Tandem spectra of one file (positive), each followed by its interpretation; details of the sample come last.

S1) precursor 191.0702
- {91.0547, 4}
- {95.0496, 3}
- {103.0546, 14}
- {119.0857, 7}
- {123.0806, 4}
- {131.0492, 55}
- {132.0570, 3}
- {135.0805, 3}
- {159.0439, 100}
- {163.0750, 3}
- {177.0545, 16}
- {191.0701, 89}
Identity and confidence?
The ion is C11H11O3+. RT = 228 s.
Assigned peaks: 191.0701 = precursor; 177.0545 = C10H9O3+ (loss of CH2); 159.0439 = C10H7O2+ (loss of CH4O); 131.0492 = C9H7O+ (loss of C2H4O2); 119.0857 = C9H11+ (loss of C2O3); 103.0546 = C8H7+ (loss of C3H4O3); 91.0547 = C7H7+ (loss of C4H4O3)

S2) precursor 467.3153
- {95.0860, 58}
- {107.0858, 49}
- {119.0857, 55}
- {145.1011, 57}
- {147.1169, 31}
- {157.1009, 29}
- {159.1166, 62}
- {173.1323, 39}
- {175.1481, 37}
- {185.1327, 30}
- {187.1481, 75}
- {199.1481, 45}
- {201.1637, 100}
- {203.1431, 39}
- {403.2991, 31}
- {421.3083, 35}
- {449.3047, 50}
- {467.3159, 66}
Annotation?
The ion is C30H43O4+. RT = 228 s.
Assigned peaks: 467.3159 = precursor; 449.3047 = C30H41O3+ (loss of H2O); 403.2991 = C29H39O+ (loss of CH2O2 + H2O); 203.1431 = C14H19O+; 201.1637 = C15H21+; 199.1481 = C15H19+; 187.1481 = C14H19+; 185.1327 = C14H17+; 175.1481 = C13H19+; 173.1323 = C13H17+; 159.1166 = C12H15+; 157.1009 = C12H13+; 147.1169 = C11H15+; 145.1011 = C11H13+; 119.0857 = C9H11+; 107.0858 = C8H11+; 95.0860 = C7H11+

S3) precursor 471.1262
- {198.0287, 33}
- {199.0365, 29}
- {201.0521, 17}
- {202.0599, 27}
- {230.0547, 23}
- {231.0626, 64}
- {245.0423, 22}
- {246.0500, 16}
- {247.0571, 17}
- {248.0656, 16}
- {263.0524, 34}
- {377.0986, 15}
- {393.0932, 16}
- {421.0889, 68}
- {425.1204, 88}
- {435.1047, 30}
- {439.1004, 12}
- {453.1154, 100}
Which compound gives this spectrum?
Ion C22H24NaO10+, likely [M+Na]+ of C22H24O10; structure open. RT = 228 s.
Assigned peaks: 453.1154 = C22H22NaO9+ (loss of H2O); 439.1004 = C21H20NaO9+ (loss of CH4O); 425.1204 = C21H22NaO8+ (loss of CH2O2); 263.0524 = C11H12NaO6+; 248.0656 = C11H13NaO5+•; 246.0500 = C11H11NaO5+•; 245.0423 = C11H10NaO5+; 231.0626 = C11H12NaO4+; 230.0547 = C11H11NaO4+•; 202.0599 = C10H11NaO3+•; 201.0521 = C10H10NaO3+; 199.0365 = C10H8NaO3+; 198.0287 = C10H7NaO3+•

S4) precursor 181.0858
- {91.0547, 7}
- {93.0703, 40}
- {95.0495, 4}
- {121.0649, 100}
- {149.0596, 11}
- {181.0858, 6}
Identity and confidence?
The ion is C10H13O3+. RT = 230 s.
Assigned peaks: 181.0858 = precursor; 149.0596 = C9H9O2+ (loss of CH4O); 121.0649 = C8H9O+ (loss of C2H4O2); 93.0703 = C7H9+ (loss of C3H4O3); 91.0547 = C7H7+ (loss of C3H6O3)
Structure candidates for C10H14O4 [M+H-H2O]+, most likely first: 1-(4-hydroxy-3,5-dimethoxyphenyl)ethanol, COc1cc(C(C)O)cc(OC)c1O 0.18; 4-(2-hydroxyethyl)-2,6-dimethoxyphenol, COc1cc(CCO)cc(OC)c1O 0.04; none of these 0.78

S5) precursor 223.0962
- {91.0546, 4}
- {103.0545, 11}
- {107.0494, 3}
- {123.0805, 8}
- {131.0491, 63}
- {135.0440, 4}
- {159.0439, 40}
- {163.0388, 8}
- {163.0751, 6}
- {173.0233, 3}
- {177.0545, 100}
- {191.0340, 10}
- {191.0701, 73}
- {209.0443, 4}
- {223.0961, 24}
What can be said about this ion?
Ion C12H15O4+, likely [M+H]+ of C12H14O4; structure open. RT = 230 s.
Assigned peaks: 223.0961 = precursor; 191.0701 = C11H11O3+ (loss of CH4O); 177.0545 = C10H9O3+ (loss of C2H6O); 163.0751 = C10H11O2+ (loss of C2H4O2); 163.0388 = C9H7O3+ (loss of C3H8O); 159.0439 = C10H7O2+ (loss of C2H8O2); 131.0491 = C9H7O+ (loss of C3H8O3); 123.0805 = C8H11O+ (loss of C4H4O3); 103.0545 = C8H7+ (loss of C4H8O4)
Structure candidates for C12H14O4 [M+H]+, most likely first: dimethyl 2-benzylpropanedioate, COC(=O)C(Cc1ccccc1)C(=O)OC 0.06; dimethyl 3,3a,6,6a-tetrahydropentalene-1,4-dicarboxylate, COC(=O)C1=CCC2C(C(=O)OC)=CCC12 0.04; none of these 0.90

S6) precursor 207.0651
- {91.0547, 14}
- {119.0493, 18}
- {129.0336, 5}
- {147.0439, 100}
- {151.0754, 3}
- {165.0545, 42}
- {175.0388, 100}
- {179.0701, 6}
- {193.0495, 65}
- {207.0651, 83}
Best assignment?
The ion is C11H11O4+. RT = 231 s.
Assigned peaks: 207.0651 = precursor; 193.0495 = C10H9O4+ (loss of CH2); 179.0701 = C10H11O3+ (loss of CO); 175.0388 = C10H7O3+ (loss of CH4O); 165.0545 = C9H9O3+ (loss of C2H2O); 147.0439 = C9H7O2+ (loss of C2H4O2); 129.0336 = C9H5O+ (loss of C2H6O3); 119.0493 = C8H7O+ (loss of C3H4O3); 91.0547 = C7H7+ (loss of C4H4O4)

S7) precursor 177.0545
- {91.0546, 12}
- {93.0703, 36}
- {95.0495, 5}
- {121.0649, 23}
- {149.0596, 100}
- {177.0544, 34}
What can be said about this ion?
The ion is C10H9O3+. RT = 232 s.
Assigned peaks: 177.0544 = precursor; 149.0596 = C9H9O2+ (loss of CO); 121.0649 = C8H9O+ (loss of C2O2); 95.0495 = C6H7O+ (loss of C4H2O2); 93.0703 = C7H9+ (loss of C3O3); 91.0546 = C7H7+ (loss of C3H2O3)

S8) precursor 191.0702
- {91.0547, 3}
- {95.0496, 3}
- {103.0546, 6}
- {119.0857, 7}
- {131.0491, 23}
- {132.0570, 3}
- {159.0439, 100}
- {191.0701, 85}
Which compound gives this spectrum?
The ion is C11H11O3+. Possibly formed in the source. RT = 234 s.
Assigned peaks: 191.0701 = precursor; 159.0439 = C10H7O2+ (loss of CH4O); 131.0491 = C9H7O+ (loss of C2H4O2); 119.0857 = C9H11+ (loss of C2O3); 103.0546 = C8H7+ (loss of C3H4O3)

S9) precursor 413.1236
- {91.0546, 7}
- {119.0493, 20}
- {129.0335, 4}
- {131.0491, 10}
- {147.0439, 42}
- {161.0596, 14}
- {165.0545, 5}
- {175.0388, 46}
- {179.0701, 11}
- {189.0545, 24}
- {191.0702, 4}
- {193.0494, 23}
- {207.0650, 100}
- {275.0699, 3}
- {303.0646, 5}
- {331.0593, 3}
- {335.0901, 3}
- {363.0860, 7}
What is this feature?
The ion is C22H21O8+. RT = 236 s.
Assigned peaks: 363.0860 = C21H15O6+ (loss of CH6O2); 207.0650 = C11H11O4+; 193.0494 = C10H9O4+; 189.0545 = C11H9O3+; 179.0701 = C10H11O3+; 175.0388 = C10H7O3+; 165.0545 = C9H9O3+; 161.0596 = C10H9O2+; 147.0439 = C9H7O2+; 131.0491 = C9H7O+; 129.0335 = C9H5O+; 119.0493 = C8H7O+; 91.0546 = C7H7+

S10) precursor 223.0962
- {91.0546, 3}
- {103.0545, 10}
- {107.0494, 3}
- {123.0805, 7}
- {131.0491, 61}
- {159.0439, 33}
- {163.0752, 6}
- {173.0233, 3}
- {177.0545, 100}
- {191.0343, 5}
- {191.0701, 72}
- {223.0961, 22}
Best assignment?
Ion C12H15O4+, likely [M+H]+ of C12H14O4; structure open. RT = 236 s.
Assigned peaks: 223.0961 = precursor; 191.0701 = C11H11O3+ (loss of CH4O); 177.0545 = C10H9O3+ (loss of C2H6O); 163.0752 = C10H11O2+ (loss of C2H4O2); 159.0439 = C10H7O2+ (loss of C2H8O2); 131.0491 = C9H7O+ (loss of C3H8O3); 123.0805 = C8H11O+ (loss of C4H4O3); 103.0545 = C8H7+ (loss of C4H8O4)
Structure candidates for C12H14O4 [M+H]+, most likely first: dimethyl 2-benzylpropanedioate, COC(=O)C(Cc1ccccc1)C(=O)OC 0.06; dimethyl 3,3a,6,6a-tetrahydropentalene-1,4-dicarboxylate, COC(=O)C1=CCC2C(C(=O)OC)=CCC12 0.04; none of these 0.90

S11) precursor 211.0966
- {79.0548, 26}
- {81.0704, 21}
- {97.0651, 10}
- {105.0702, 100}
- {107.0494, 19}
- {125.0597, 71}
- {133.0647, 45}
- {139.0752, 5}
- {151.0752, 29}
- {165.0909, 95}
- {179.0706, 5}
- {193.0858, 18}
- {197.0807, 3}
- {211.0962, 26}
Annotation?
Level 3: related to the [M+H]+ ion of 1-acetyl-2,4-dimethoxybenzene, COc1ccc(C(C)=O)c(OC)c1, with +CH2O (+30.0106 Da). (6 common, 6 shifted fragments) Formula C11H14O4, [M+H]+. Treat the relationship as a lead only. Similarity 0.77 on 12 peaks. RT = 236 s.
Assigned peaks: 211.0962 = precursor; 193.0858 = C11H13O3+ (loss of H2O); 165.0909 = C10H13O2+ (loss of CH2O2); 151.0752 = C9H11O2+ (loss of C2H4O2); 139.0752 = C8H11O2+ (loss of C3H4O2); 133.0647 = C9H9O+ (loss of C2H6O3); 125.0597 = C7H9O2+ (loss of C4H6O2); 107.0494 = C7H7O+ (loss of C4H8O3); 105.0702 = C8H9+ (loss of C3H6O4); 79.0548 = C6H7+ (loss of C5H8O4)

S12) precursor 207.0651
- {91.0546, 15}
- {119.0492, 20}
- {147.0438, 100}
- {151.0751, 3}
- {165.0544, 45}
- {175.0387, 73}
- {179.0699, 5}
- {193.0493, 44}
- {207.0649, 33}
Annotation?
The ion is C11H11O4+. RT = 237 s.
Assigned peaks: 207.0649 = precursor; 193.0493 = C10H9O4+ (loss of CH2); 179.0699 = C10H11O3+ (loss of CO); 175.0387 = C10H7O3+ (loss of CH4O); 165.0544 = C9H9O3+ (loss of C2H2O); 147.0438 = C9H7O2+ (loss of C2H4O2); 119.0492 = C8H7O+ (loss of C3H4O3); 91.0546 = C7H7+ (loss of C4H4O4)

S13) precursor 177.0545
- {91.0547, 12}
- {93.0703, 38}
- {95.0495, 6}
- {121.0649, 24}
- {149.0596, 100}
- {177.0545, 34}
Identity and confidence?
The ion is C10H9O3+. RT = 238 s.
Assigned peaks: 177.0545 = precursor; 149.0596 = C9H9O2+ (loss of CO); 121.0649 = C8H9O+ (loss of C2O2); 95.0495 = C6H7O+ (loss of C4H2O2); 93.0703 = C7H9+ (loss of C3O3); 91.0547 = C7H7+ (loss of C3H2O3)

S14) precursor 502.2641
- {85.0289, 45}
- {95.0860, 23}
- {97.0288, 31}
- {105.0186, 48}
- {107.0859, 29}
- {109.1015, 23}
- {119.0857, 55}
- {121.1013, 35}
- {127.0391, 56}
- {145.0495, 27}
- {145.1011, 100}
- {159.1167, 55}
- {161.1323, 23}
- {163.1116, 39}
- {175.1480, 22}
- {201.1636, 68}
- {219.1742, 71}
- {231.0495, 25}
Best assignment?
Ion C24H40NO10+, likely [M+NH4]+ of C24H36O10; structure open. Likely class: Prenol lipids. RT = 238 s.
Assigned peaks: 231.0495 = C9H11O7+; 219.1742 = C15H23O+; 201.1636 = C15H21+; 175.1480 = C13H19+; 163.1116 = C11H15O+; 161.1323 = C12H17+; 159.1167 = C12H15+; 145.1011 = C11H13+; 145.0495 = C6H9O4+; 127.0391 = C6H7O3+; 121.1013 = C9H13+; 119.0857 = C9H11+; 109.1015 = C8H13+; 107.0859 = C8H11+; 105.0186 = C3H5O4+; 97.0288 = C5H5O2+; 95.0860 = C7H11+; 85.0289 = C4H5O2+

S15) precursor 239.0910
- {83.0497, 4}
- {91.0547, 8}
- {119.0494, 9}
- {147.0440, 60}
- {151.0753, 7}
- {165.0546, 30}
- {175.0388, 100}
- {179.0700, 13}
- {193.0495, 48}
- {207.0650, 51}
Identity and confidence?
The ion is C12H15O5+. RT = 239 s.
Assigned peaks: 207.0650 = C11H11O4+ (loss of CH4O); 193.0495 = C10H9O4+ (loss of C2H6O); 179.0700 = C10H11O3+ (loss of C2H4O2); 175.0388 = C10H7O3+ (loss of C2H8O2); 165.0546 = C9H9O3+ (loss of C3H6O2); 151.0753 = C9H11O2+ (loss of C3H4O3); 147.0440 = C9H7O2+ (loss of C3H8O3); 119.0494 = C8H7O+ (loss of C4H8O4); 91.0547 = C7H7+ (loss of C5H8O5)

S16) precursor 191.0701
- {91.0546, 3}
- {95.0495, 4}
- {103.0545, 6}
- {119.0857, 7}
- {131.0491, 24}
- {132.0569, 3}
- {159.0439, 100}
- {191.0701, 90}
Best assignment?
The ion is C11H11O3+. RT = 240 s.
Assigned peaks: 191.0701 = precursor; 159.0439 = C10H7O2+ (loss of CH4O); 131.0491 = C9H7O+ (loss of C2H4O2); 119.0857 = C9H11+ (loss of C2O3); 103.0545 = C8H7+ (loss of C3H4O3)

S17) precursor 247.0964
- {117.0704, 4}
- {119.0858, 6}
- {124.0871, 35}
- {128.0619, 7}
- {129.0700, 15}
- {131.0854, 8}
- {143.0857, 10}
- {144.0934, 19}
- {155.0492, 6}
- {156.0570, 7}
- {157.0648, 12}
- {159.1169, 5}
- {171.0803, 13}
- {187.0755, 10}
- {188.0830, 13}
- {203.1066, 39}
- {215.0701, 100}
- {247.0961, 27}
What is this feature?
The ion is C14H15O4+. RT = 241 s.
Assigned peaks: 247.0961 = precursor; 215.0701 = C13H11O3+ (loss of CH4O); 203.1066 = C13H15O2+ (loss of CO2); 188.0830 = C12H12O2+•; 187.0755 = C12H11O2+ (loss of C2H4O2); 171.0803 = C12H11O+ (loss of C2H4O3); 159.1169 = C12H15+ (loss of C2O4); 157.0648 = C11H9O+ (loss of C3H6O3); 155.0492 = C11H7O+ (loss of C3H8O3); 144.0934 = C11H12+•; 143.0857 = C11H11+ (loss of C3H4O4); 131.0854 = C10H11+ (loss of C4H4O4); 129.0700 = C10H9+ (loss of C4H6O4); 119.0858 = C9H11+ (loss of C5H4O4); 117.0704 = C9H9+ (loss of C5H6O4)

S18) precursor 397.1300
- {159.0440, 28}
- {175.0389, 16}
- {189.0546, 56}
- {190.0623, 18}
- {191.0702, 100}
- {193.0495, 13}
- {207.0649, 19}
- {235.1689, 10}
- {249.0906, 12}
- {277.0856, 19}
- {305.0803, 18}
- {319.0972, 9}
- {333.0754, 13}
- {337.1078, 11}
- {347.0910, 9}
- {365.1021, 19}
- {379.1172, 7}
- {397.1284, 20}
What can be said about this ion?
The ion is C22H21O7+. RT = 241 s.
Assigned peaks: 397.1284 = precursor; 379.1172 = C22H19O6+ (loss of H2O); 365.1021 = C21H17O6+ (loss of CH4O); 347.0910 = C21H15O5+ (loss of CH6O2); 337.1078 = C20H17O5+ (loss of C2H4O2); 333.0754 = C20H13O5+ (loss of C2H8O2); 319.0972 = C20H15O4+ (loss of C2H6O3); 277.0856 = C18H13O3+ (loss of C4H8O4); 249.0906 = C17H13O2+ (loss of C5H8O5); 207.0649 = C11H11O4+ (loss of C11H10O3); 193.0495 = C10H9O4+; 191.0702 = C11H11O3+; 190.0623 = C11H10O3+•; 189.0546 = C11H9O3+; 175.0389 = C10H7O3+; 159.0440 = C10H7O2+
Structure candidates for C22H20O7 [M+H]+, most likely first: Preussomerin YT2, COC1CCC23Oc4cccc5c4C(Oc4ccc(O)c1c42)(O3)C(OC)CC5=O 0.13; COC(=O)C1=COC2OC3C(=Cc4ccc(C)c(OC)c4)C(=O)OC34C=CC1C24 0.03; none of these 0.84

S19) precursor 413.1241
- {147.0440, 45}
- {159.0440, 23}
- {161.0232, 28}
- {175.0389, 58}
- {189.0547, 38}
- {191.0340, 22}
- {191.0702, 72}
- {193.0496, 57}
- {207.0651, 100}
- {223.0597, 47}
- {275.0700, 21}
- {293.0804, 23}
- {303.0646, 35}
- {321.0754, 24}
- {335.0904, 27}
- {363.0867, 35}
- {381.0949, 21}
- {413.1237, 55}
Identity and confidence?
The ion is C22H21O8+. RT = 241 s.
Assigned peaks: 413.1237 = precursor; 363.0867 = C21H15O6+ (loss of CH6O2); 321.0754 = C19H13O5+ (loss of C3H8O3); 293.0804 = C18H13O4+ (loss of C4H8O4); 275.0700 = C18H11O3+ (loss of C4H10O5); 223.0597 = C11H11O5+ (loss of C11H10O3); 207.0651 = C11H11O4+; 193.0496 = C10H9O4+; 191.0702 = C11H11O3+; 191.0340 = C10H7O4+; 189.0547 = C11H9O3+; 175.0389 = C10H7O3+; 161.0232 = C9H5O3+; 159.0440 = C10H7O2+; 147.0440 = C9H7O2+

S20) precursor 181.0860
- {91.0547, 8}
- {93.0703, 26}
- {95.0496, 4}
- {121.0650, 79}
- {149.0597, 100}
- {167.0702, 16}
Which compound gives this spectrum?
The ion is C10H13O3+. RT = 242 s.
Assigned peaks: 167.0702 = C9H11O3+ (loss of CH2); 149.0597 = C9H9O2+ (loss of CH4O); 121.0650 = C8H9O+ (loss of C2H4O2); 95.0496 = C6H7O+ (loss of C4H6O2); 93.0703 = C7H9+ (loss of C3H4O3); 91.0547 = C7H7+ (loss of C3H6O3)

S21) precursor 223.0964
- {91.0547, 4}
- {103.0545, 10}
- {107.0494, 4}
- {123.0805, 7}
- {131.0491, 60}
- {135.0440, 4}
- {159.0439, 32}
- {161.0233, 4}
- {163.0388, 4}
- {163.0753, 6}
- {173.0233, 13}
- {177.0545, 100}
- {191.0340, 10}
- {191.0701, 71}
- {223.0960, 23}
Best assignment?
Ion C12H15O4+, likely [M+H]+ of C12H14O4; structure open. RT = 242 s.
Assigned peaks: 223.0960 = precursor; 191.0701 = C11H11O3+ (loss of CH4O); 177.0545 = C10H9O3+ (loss of C2H6O); 163.0753 = C10H11O2+ (loss of C2H4O2); 163.0388 = C9H7O3+ (loss of C3H8O); 159.0439 = C10H7O2+ (loss of C2H8O2); 131.0491 = C9H7O+ (loss of C3H8O3); 123.0805 = C8H11O+ (loss of C4H4O3); 107.0494 = C7H7O+ (loss of C5H8O3); 103.0545 = C8H7+ (loss of C4H8O4)
Structure candidates for C12H14O4 [M+H]+, most likely first: dimethyl 2-benzylpropanedioate, COC(=O)C(Cc1ccccc1)C(=O)OC 0.06; dimethyl 3,3a,6,6a-tetrahydropentalene-1,4-dicarboxylate, COC(=O)C1=CCC2C(C(=O)OC)=CCC12 0.04; none of these 0.90

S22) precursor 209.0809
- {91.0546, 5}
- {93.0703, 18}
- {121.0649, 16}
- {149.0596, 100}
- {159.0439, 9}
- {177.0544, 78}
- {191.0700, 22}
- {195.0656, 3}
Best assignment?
The ion is C11H13O4+. RT = 243 s.
Assigned peaks: 191.0700 = C11H11O3+ (loss of H2O); 177.0544 = C10H9O3+ (loss of CH4O); 159.0439 = C10H7O2+ (loss of CH6O2); 149.0596 = C9H9O2+ (loss of C2H4O2); 121.0649 = C8H9O+ (loss of C3H4O3); 93.0703 = C7H9+ (loss of C4H4O4); 91.0546 = C7H7+ (loss of C4H6O4)

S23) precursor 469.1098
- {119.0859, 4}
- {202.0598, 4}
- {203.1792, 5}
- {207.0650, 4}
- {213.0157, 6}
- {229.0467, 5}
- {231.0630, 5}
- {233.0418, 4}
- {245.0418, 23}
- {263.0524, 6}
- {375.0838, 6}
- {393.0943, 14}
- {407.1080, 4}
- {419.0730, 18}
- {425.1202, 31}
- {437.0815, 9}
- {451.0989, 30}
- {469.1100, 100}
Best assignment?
Ion C22H22NaO10+, likely [M+Na]+ of C22H22O10; structure open. Another ion of the same compound would help confirm this. RT = 243 s.
Assigned peaks: 469.1100 = precursor; 425.1202 = C21H22NaO8+ (loss of CO2); 393.0943 = C20H18NaO7+ (loss of C2H4O3); 375.0838 = C20H16NaO6+ (loss of C2H6O4); 263.0524 = C11H12NaO6+; 245.0418 = C11H10NaO5+; 233.0418 = C10H10NaO5+; 231.0630 = C11H12NaO4+; 229.0467 = C11H10NaO4+; 213.0157 = C10H6NaO4+; 207.0650 = C11H11O4+; 202.0598 = C10H11NaO3+•; 119.0859 = C9H11+

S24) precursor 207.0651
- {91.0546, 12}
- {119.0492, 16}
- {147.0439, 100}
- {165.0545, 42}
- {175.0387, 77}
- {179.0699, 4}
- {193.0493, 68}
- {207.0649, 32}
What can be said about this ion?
The ion is C11H11O4+. Possibly formed in the source. RT = 243 s.
Assigned peaks: 207.0649 = precursor; 193.0493 = C10H9O4+ (loss of CH2); 179.0699 = C10H11O3+ (loss of CO); 175.0387 = C10H7O3+ (loss of CH4O); 165.0545 = C9H9O3+ (loss of C2H2O); 147.0439 = C9H7O2+ (loss of C2H4O2); 119.0492 = C8H7O+ (loss of C3H4O3); 91.0546 = C7H7+ (loss of C4H4O4)

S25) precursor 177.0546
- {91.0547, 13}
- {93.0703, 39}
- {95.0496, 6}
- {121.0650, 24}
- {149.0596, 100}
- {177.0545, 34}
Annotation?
The ion is C10H9O3+. RT = 244 s.
Assigned peaks: 177.0545 = precursor; 149.0596 = C9H9O2+ (loss of CO); 121.0650 = C8H9O+ (loss of C2O2); 95.0496 = C6H7O+ (loss of C4H2O2); 93.0703 = C7H9+ (loss of C3O3); 91.0547 = C7H7+ (loss of C3H2O3)

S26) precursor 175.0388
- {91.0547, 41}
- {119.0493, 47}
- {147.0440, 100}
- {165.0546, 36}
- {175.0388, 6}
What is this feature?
The ion is C10H7O3+. RT = 244 s.
Assigned peaks: 175.0388 = precursor; 147.0440 = C9H7O2+ (loss of CO); 119.0493 = C8H7O+ (loss of C2O2); 91.0547 = C7H7+ (loss of C3O3)

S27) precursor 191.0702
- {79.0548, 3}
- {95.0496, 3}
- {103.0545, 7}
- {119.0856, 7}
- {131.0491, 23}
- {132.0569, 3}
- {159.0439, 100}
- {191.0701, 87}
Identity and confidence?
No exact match. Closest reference: IsoFerulic acid, COc1ccc(C=CC(=O)O)cc1O ([M+H-H2O]+ 177.0546), shifted by +14.0157 (+CH2). (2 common, 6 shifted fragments) Ion formula C11H11O3+. The link is tentative. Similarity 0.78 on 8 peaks. May be an in-source fragment of S21. RT = 246 s.
Assigned peaks: 191.0701 = precursor; 159.0439 = C10H7O2+ (loss of CH4O); 131.0491 = C9H7O+ (loss of C2H4O2); 119.0856 = C9H11+ (loss of C2O3); 103.0545 = C8H7+ (loss of C3H4O3)

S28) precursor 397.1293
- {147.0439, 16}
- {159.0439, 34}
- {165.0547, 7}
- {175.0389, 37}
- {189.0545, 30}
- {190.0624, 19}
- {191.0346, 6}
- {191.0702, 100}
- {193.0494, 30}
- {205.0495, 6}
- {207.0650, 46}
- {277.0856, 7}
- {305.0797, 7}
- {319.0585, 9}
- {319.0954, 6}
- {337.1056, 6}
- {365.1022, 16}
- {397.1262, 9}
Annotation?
The ion is C22H21O7+. RT = 246 s.
Assigned peaks: 397.1262 = precursor; 365.1022 = C21H17O6+ (loss of CH4O); 277.0856 = C18H13O3+ (loss of C4H8O4); 207.0650 = C11H11O4+ (loss of C11H10O3); 205.0495 = C11H9O4+ (loss of C11H12O3); 193.0494 = C10H9O4+; 191.0702 = C11H11O3+; 191.0346 = C10H7O4+; 190.0624 = C11H10O3+•; 189.0545 = C11H9O3+; 175.0389 = C10H7O3+; 165.0547 = C9H9O3+; 159.0439 = C10H7O2+; 147.0439 = C9H7O2+
Structure candidates for C22H20O7 [M+H]+, most likely first: Preussomerin YT2, COC1CCC23Oc4cccc5c4C(Oc4ccc(O)c1c42)(O3)C(OC)CC5=O 0.13; COC(=O)C1=COC2OC3C(=Cc4ccc(C)c(OC)c4)C(=O)OC34C=CC1C24 0.03; none of these 0.84

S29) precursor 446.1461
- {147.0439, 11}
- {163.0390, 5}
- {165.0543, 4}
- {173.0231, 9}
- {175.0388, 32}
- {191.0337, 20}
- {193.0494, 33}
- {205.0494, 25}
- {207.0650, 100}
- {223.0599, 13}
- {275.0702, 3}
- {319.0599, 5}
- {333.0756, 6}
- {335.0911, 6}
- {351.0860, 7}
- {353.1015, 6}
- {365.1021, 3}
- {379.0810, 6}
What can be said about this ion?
Ion C22H24NO9+, likely [M+NH4]+ of C22H20O9; structure open. RT = 248 s.
Assigned peaks: 379.0810 = C21H15O7+ (loss of CH9NO2); 353.1015 = C20H17O6+ (loss of C2H7NO3); 351.0860 = C20H15O6+ (loss of C2H9NO3); 335.0911 = C20H15O5+ (loss of C2H9NO4); 333.0756 = C20H13O5+ (loss of C2H11NO4); 319.0599 = C19H11O5+ (loss of C3H13NO4); 223.0599 = C11H11O5+; 207.0650 = C11H11O4+; 205.0494 = C11H9O4+; 193.0494 = C10H9O4+; 191.0337 = C10H7O4+; 175.0388 = C10H7O3+; 165.0543 = C9H9O3+; 163.0390 = C9H7O3+; 147.0439 = C9H7O2+

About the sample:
Organism or sample type: Stachytarpheta cayennensis
Instrument: Q Exactive
Sample: method: C18 reverse phase, positive mode, Q Exactive; material: plant; latitude and longitude as deposited: 21.64 N, 158.05 W; extract: methanol-water (4:1)
Project: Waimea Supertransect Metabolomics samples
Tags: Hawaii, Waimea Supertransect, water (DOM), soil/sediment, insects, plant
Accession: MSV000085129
